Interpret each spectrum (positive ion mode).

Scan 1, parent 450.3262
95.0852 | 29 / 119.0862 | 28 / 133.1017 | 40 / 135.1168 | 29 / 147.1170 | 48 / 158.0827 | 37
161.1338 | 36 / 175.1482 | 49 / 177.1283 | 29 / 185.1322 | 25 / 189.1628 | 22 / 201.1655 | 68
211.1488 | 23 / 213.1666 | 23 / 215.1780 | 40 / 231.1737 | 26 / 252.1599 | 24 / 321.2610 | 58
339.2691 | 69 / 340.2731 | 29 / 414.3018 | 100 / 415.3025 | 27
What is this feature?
Assigned ions: 414.3018 C26H40NO3+, 339.2691 C24H35O+, 201.1655 C15H21+, 175.1482 C13H19+, 147.1170 C11H15+, 133.1017 C10H13+. Glycoursodeoxycholic acid, CC(CCC(=O)NCC(=O)O)C1CCC2C3C(O)CC4CC(O)CCC4(C)C3CCC12C or a close isomer (C26H43NO5, [M+H]+). Estimated probability 0.97. Observed at 300 s.

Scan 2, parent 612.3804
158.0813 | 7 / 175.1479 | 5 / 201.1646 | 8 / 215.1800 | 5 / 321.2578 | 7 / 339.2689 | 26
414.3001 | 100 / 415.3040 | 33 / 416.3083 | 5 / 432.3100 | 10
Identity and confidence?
Fragment formulas: 432.3100 C26H42NO4+, 414.3001 C26H40NO3+, 339.2689 C24H35O+, 201.1646 C15H21+. Ion C32H54NO10+, likely [M+H]+ of C32H53NO10; structure open. Estimated probability 0.96. Observed at 302 s.
Possible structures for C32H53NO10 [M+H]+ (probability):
  0.11 CC(CCC(=O)NCC(=O)O)C1CCC2C3C(O)CC4CC(OC5OC(CO)C(O)C(O)C5O)CCC4(C)C3CCC12C (in silico)
  0.06 CC(CCC(=O)NCC(=O)O)C1CCC2C3CCC4CC(OC5OC(CO)C(O)C(O)C5O)CCC4(C)C3CC(O)C12C
  0.83 something else

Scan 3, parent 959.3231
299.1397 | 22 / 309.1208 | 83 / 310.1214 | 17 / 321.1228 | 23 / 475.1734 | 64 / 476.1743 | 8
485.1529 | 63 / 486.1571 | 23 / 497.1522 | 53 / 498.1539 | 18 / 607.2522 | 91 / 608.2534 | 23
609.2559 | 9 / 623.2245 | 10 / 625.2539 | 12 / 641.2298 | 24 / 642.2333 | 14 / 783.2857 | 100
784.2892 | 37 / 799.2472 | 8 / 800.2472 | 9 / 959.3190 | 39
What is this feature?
Ion C45H52N4NaO18+, likely [M+Na]+ of C45H52N4O18; structure open. Estimated probability 0.92. Observed at 302 s.
Possible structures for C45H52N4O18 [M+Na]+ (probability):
  0.18 Bilirubin diglucuronide, C=CC1=C(C)C(=Cc2[nH]c(Cc3[nH]c(C=C4NC(=O)C(C)=C4C=C)c(C)c3CCC(=O)OC3OC(C(=O)O)C(O)C(O)C3O)c(CCC(=O)OC3OC(C(=O)O)C(O)C(O)C3O)c2C)NC1=O
  0.82 something else

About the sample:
Sample origin: Homo sapiens
Instrument: maXis
Sample: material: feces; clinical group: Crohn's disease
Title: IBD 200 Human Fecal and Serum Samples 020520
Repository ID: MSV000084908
